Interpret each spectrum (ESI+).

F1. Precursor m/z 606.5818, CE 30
81.070:2,
236.238:5 [C16H30N+],
238.253:29 [C16H32N+],
250.253:100 [C17H32N+],
251.257:2,
268.263:15 [C17H34NO+],
495.265:3,
576.573:3,
588.572:6 [C39H74NO2+ (loss of H2O)],
606.585:4 [C39H76NO3+ precursor]
Best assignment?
[M+H]+ of Cer 39:2;O2, C39H75NO3. Retention time: 17.0 min.

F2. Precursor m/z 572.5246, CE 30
83.049:19 [C5H7O+],
85.065:12 [C5H9O+],
88.112:3,
95.049:3,
112.075:5,
113.060:100 [C6H9O2+],
173.081:41 [C8H13O4+]
What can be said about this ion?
Tentative composition C34H70NO5+. Retention time: 17.1 min.

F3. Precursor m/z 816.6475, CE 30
86.096:4 [C5H12N+],
184.073:100 [C5H15NO4P+],
185.077:14,
186.078:3
Annotation?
PC 38:1, C46H90NO8P, [M+H]+; phosphatidylcholine by its class-specific fragments. Sum composition; the individual chains are not resolved. Retention time: 17.1 min.

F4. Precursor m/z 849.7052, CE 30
184.073:100 [C5H15NO4P+]
What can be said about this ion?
Ion formula C47H98N2O8P+; adduct and structure open. Likely class: Glycerophospholipids. Retention time: 17.0 min.

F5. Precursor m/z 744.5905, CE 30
81.070:5 [C6H9+],
83.085:5 [C6H11+],
95.085:8 [C7H11+],
97.101:5 [C7H13+],
109.101:5 [C8H13+],
121.101:5 [C9H13+],
308.332:7,
339.289:100 [C21H39O3+],
340.293:5,
406.308:20 [C21H45NO4P+]
Annotation?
Likely formula C42H82NO7P ([M+H]+, ion C42H83NO7P+). Likely class: Glycerophospholipids. Retention time: 17.0 min.

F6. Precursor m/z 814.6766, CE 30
135.117:2,
184.073:14 [C9H12O4+•],
238.253:18 [C16H32N+],
250.253:100 [C17H32N+],
268.263:10 [C17H34NO+],
384.384:3,
604.608:6,
616.601:27 [C41H78NO2+],
618.617:4 [C41H80NO2+],
634.609:10
What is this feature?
[M+H]+ of HexCer 41:1;O3, C47H91NO9. Retention time: 17.1 min.

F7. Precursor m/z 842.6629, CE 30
184.073:100 [C5H15NO4P+]
What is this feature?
Likely formula C48H92NO8P ([M+H]+, ion C48H93NO8P+). Likely class: Glycerophospholipids. Retention time: 17.1 min.

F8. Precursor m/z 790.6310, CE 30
86.096:3,
89.060:3,
184.073:100 [C5H15NO4P+],
185.077:10,
186.080:2
Best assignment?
Level 3: PC 36:0 | C44H88NO8P | [M+H]+. Only the total of carbons and double bonds is known. Retention time: 17.0 min.

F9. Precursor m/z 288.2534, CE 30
88.076:53 [C4H10NO+],
106.086:100 [C4H12NO2+],
227.203:21,
270.243:13 [C16H32NO2+ (loss of H2O)],
288.254:24 [C16H34NO3+ precursor]
Best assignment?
Lauryl diethanolamide, CCCCCCCCCCCC(=O)N(CCO)CCO or a close isomer (C16H33NO3, [M+H]+). Likely class: Fatty Acyls. Retention time: 17.2 min.
Candidates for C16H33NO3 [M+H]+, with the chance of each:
- Lauryl diethanolamide, CCCCCCCCCCCC(=O)N(CCO)CCO: 0.16
- not listed: 0.84

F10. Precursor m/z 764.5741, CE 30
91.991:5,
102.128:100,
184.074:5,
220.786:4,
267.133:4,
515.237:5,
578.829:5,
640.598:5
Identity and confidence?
No annotation. Retention time: 17.1 min.

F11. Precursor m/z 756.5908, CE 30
81.070:18 [C6H9+],
83.085:18 [C6H11+],
95.086:28 [C7H11+],
123.117:14 [C9H15+],
294.316:15,
337.275:52 [C24H35N+•],
353.306:81,
365.306:100 [C26H39N+•],
392.294:19 [C27H38NO+],
404.295:24 [C28H38NO+]
Annotation?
Likely formula C43H82NO7P ([M+H]+, ion C43H83NO7P+). Likely class: Glycerophospholipids. Retention time: 17.0 min.

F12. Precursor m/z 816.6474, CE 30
86.096:3,
184.073:100 [C5H15NO4P+],
185.077:7
Best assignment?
Level 3: PC 38:1 | C46H90NO8P | [M+H]+. Sum composition; the individual chains are not resolved. Retention time: 17.0 min.

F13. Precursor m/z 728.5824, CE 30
81.070:39 [C6H9+],
85.065:45 [C5H9O+],
95.085:45 [C7H11+],
119.086:34 [C9H11+],
131.085:41 [C10H11+],
159.102:62 [C8H15O3+],
201.163:34 [C15H21+],
339.289:50 [C21H39O3+],
409.330:100 [C25H45O4+],
410.334:91
Annotation?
Ion formula C45H78NO6+; adduct and structure open. Likely class: Glycerolipids. Retention time: 17.1 min.

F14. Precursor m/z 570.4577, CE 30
78.110:19,
89.059:100 [C4H9O2+],
133.086:86 [C6H13O3+],
136.046:17,
177.112:35 [C8H17O4+],
371.229:25
What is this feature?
Likely formula C29H60O9 ([M+NH4]+, ion C29H64NO9+). Likely class: Organooxygen compounds. Retention time: 17.0 min.
Candidates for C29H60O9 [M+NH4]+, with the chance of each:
- CCCCCCCCCCCC(C)OCCOCCOCCOCCOCCOCCOCCOCCO: 0.26
- CCCCCCCCCCCCCOCCOCCOCCOCCOCCOCCOCCOCCO: 0.14
- CCCCCCCCCCC(CC)OCCOCCOCCOCCOCCOCCOCCOCCO (in silico): 0.04
- CCCCCCC(CCCCCC)OCCOCCOCCOCCOCCOCCOCCOCCO (in silico): 0.03
- not listed: 0.53

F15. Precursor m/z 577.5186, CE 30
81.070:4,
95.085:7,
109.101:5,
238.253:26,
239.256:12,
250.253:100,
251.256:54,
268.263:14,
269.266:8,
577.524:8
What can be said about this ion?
Unassigned. Retention time: 17.1 min.

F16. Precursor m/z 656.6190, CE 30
122.877:9,
131.021:9,
250.252:40 [C17H32N+],
254.248:9 [C16H32NO+],
268.263:92 [C17H34NO+],
286.274:33 [C17H36NO2+],
370.369:10,
620.600:39,
638.607:100 [C40H80NO4+ (loss of H2O)],
639.619:9
Identity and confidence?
[M+H]+ of Cer 40:0;O4, C40H81NO5. Retention time: 17.1 min.

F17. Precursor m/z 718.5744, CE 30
81.070:4 [C6H9+],
95.085:5 [C7H11+],
97.101:4,
109.101:5 [C8H13+],
271.264:4,
294.315:6 [C20H40N+],
307.300:4,
327.289:100 [C20H39O3+],
328.293:5,
392.292:17 [C20H43NO4P+]
Best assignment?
Likely formula C40H80NO7P ([M+H]+, ion C40H81NO7P+). Likely class: Glycerophospholipids. Retention time: 17.0 min.

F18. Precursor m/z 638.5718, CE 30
81.070:7 [C6H9+],
95.085:9 [C7H11+],
97.101:7 [C7H13+],
109.101:7 [C8H13+],
265.252:8 [C18H33O+],
325.274:7 [C20H37O3+],
339.289:100 [C21H39O3+],
340.292:7,
603.534:55 [C39H71O4+ (loss of H2O + NH3)],
604.537:8
What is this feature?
diacylglycerol; DG 18:1_18:1; C39H72O5; [M+NH4]+. Retention time: 17.1 min.

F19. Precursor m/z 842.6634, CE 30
184.073:100 [C5H15NO4P+]
What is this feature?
Lipid: PC 40:2 (C48H92NO8P, [M+H]+). Retention time: 17.0 min.

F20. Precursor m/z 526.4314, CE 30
88.112:24,
89.059:64,
99.102:13,
133.086:100,
177.111:28,
327.202:31 [C14H31O8+],
434.068:11
What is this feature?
Ion formula C27H60NO8+; adduct and structure open. Retention time: 17.1 min.

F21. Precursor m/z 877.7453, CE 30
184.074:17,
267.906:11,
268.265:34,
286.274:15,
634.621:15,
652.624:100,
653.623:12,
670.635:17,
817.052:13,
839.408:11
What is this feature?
No confident match or formula. Retention time: 17.0 min.

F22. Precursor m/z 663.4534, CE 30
90.877:2,
383.140:4 [C22H24O4P+],
439.203:27 [C26H32O4P+],
494.963:2,
495.266:100 [C30H40O4P+],
495.359:4,
496.272:4,
551.329:51 [C34H48O4P+],
607.395:20,
663.445:4 [C42H64O4P+ precursor]
Identity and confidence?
Putatively Tris(2,4-di-tert-butylphenyl)phosphate (C42H63O4P, [M+H]+): CC(C)(C)c1ccc(OP(=O)(Oc2ccc(C(C)(C)C)cc2C(C)(C)C)Oc2ccc(C(C)(C)C)cc2C(C)(C)C)c(C(C)(C)C)c1 A positional isomer or stereoisomer could give the same spectrum. Retention time: 17.0 min.

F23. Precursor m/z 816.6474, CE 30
86.096:3,
184.073:100 [C5H15NO4P+]
Which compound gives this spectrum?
Likely formula C46H90NO8P ([M+H]+, ion C46H91NO8P+). Likely class: Glycerophospholipids. Retention time: 17.0 min.

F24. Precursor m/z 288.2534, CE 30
88.076:39 [C4H10NO+],
106.086:100 [C4H12NO2+],
227.200:23 [C14H27O2+ (loss of C2H7NO)],
288.253:20 [C16H34NO3+ precursor]
What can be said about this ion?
Lauryl diethanolamide, CCCCCCCCCCCC(=O)N(CCO)CCO or a close isomer (C16H33NO3, [M+H]+). Likely class: Fatty Acyls. Retention time: 17.1 min.
Candidates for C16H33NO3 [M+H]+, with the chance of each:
- Lauryl diethanolamide, CCCCCCCCCCCC(=O)N(CCO)CCO: 0.16
- not listed: 0.84

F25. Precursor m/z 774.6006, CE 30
83.086:7 [C6H11+],
95.085:11 [C7H11+],
97.101:6 [C7H13+],
109.101:6 [C8H13+],
123.117:6 [C9H15+],
184.074:7,
617.601:5,
633.578:9,
634.584:35,
635.589:100
What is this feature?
Ion formula C43H85NO8P+; adduct and structure open. Likely class: Glycerophospholipids. Retention time: 17.1 min.

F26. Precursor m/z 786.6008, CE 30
95.086:7 [C7H11+],
97.101:3,
109.101:9 [C8H13+],
123.117:6 [C9H15+],
184.052:4,
184.073:100 [C5H15NO4P+],
640.904:3,
645.582:85 [C42H77O4+],
645.713:6,
646.589:8 [C38H81NO4P+]
Which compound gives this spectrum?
Ion formula C44H85NO8P+; adduct and structure open. Retention time: 17.0 min.

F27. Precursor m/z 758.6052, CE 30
83.086:8 [C6H11+],
85.101:43 [C6H13+],
97.101:11 [C7H13+],
99.117:7 [C7H15+],
109.101:5 [C8H13+],
111.116:7 [C8H15+],
121.101:6 [C9H13+],
334.311:8,
617.587:100 [C41H77O3+],
618.589:12
What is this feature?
Ion formula C43H85NO7P+; adduct and structure open. Likely class: Glycerophospholipids. Retention time: 17.1 min.

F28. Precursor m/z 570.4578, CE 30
88.112:16,
89.059:100 [C4H9O2+],
133.086:89 [C6H13O3+],
150.848:15,
177.112:21 [C8H17O4+],
371.224:22
What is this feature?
Likely formula C29H60O9 ([M+NH4]+, ion C29H64NO9+). Likely class: Organooxygen compounds. Retention time: 17.1 min.
Candidates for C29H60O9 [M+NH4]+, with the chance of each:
- CCCCCCCCCCCC(C)OCCOCCOCCOCCOCCOCCOCCOCCO: 0.26
- CCCCCCCCCCCCCOCCOCCOCCOCCOCCOCCOCCOCCO: 0.14
- CCCCCCCCCCC(CC)OCCOCCOCCOCCOCCOCCOCCOCCO (in silico): 0.04
- CCCCCCC(CCCCCC)OCCOCCOCCOCCOCCOCCOCCOCCO (in silico): 0.03
- not listed: 0.53

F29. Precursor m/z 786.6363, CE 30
86.096:5 [C5H12N+],
86.968:3,
125.000:3,
184.073:100 [C5H15NO4P+],
304.175:3,
645.585:18,
646.588:4
Which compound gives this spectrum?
Likely formula C45H88NO7P ([M+H]+, ion C45H89NO7P+). Likely class: Glycerophospholipids. Retention time: 17.1 min.

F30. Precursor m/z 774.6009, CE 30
83.085:6 [C6H11+],
95.086:7 [C7H11+],
109.101:8 [C8H13+],
111.117:6 [C8H15+],
184.073:24 [C5H15NO4P+],
250.254:8,
293.284:5 [C20H37O+],
616.601:11 [C41H78NO2+],
633.582:100 [C41H77O4+],
634.601:20
What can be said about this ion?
Ion formula C43H85NO8P+; adduct and structure open. Likely class: Glycerophospholipids. Retention time: 17.1 min.

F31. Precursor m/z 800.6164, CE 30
86.096:3,
95.086:2,
125.000:2,
184.073:100 [C5H15NO4P+],
659.597:14 [C43H79O4+]
Annotation?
Ion formula C45H87NO8P+; adduct and structure open. Likely class: Glycerophospholipids. Retention time: 17.1 min.

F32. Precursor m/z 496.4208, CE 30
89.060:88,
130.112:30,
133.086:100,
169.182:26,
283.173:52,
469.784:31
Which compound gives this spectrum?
Ion formula C26H58NO7+; adduct and structure open. Retention time: 17.0 min.

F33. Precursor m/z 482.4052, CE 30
88.112:22,
89.060:100,
131.847:15,
133.086:94,
177.112:20,
283.176:40 [C12H27O7+]
What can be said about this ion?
Ion formula C25H56NO7+; adduct and structure open. Likely class: Organooxygen compounds. Retention time: 17.1 min.

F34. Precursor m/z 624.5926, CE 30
95.085:4,
97.101:5 [C7H13+],
147.842:3,
236.237:4 [C16H30N+],
238.253:19 [C16H32N+],
250.253:100 [C17H32N+],
251.256:5,
268.262:13,
588.573:11,
606.584:4
Which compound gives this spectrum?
Likely formula C39H77NO4 ([M+H]+, ion C39H78NO4+). Retention time: 17.0 min.

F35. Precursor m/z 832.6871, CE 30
184.073:6,
250.254:15,
251.238:8,
268.263:50 [C17H34NO+],
286.274:15 [C17H36NO2+],
616.603:6,
634.612:24 [C41H80NO3+],
652.622:100 [C41H82NO4+],
653.623:10,
670.638:11
What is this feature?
Likely formula C47H93NO10 ([M+H]+, ion C47H94NO10+). Likely class: Sphingolipids. Retention time: 17.0 min.

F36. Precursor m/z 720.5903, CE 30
81.070:3,
85.101:47 [C6H13+],
95.085:4,
97.101:4 [C7H13+],
99.117:7 [C7H15+],
113.132:6 [C8H17+],
296.294:10 [C19H38NO+],
579.449:3,
579.571:100 [C38H75O3+],
580.574:13
Best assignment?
[M+H]+ of PE O-35:0, C40H82NO7P. Retention time: 17.2 min.

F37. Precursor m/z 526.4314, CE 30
89.059:77,
133.085:100,
177.112:40,
327.201:42 [C14H31O8+]
Identity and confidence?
Likely formula C27H56O8 ([M+NH4]+, ion C27H60NO8+). Likely class: Organooxygen compounds. Retention time: 17.0 min.
Candidates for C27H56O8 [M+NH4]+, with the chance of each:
- CCCCCCCCCCCCCOCCOCCOCCOCCOCCOCCOCCO: 0.19
- CCCCCCCCCCCC(C)OCCOCCOCCOCCOCCOCCOCCO (in silico): 0.10
- not listed: 0.71

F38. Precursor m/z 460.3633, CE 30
51.060:22,
59.060:27,
88.112:60,
88.919:23,
102.128:23,
119.085:35 [C9H11+],
159.066:100 [C7H11O4+],
383.315:38 [C23H43O4+ (loss of C2H7NO2)],
401.953:26
What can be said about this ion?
Ion formula C25H50NO6+; adduct and structure open. Likely class: Glycerolipids. Retention time: 17.0 min.

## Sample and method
Organism or sample type: Caenorhabditis elegans
MS platform: Thermo Orbitrap ID-X Tribrid
Study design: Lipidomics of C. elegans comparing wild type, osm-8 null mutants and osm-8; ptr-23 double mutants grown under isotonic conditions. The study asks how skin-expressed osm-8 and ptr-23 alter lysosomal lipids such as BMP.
Method: positive mode lipidomics, C18
Material: whole worms (day 1 adults)
Time: day 1 adult
Genotype: wild type
Medium: NGM plates with OP50, 51 mM NaCl
Study: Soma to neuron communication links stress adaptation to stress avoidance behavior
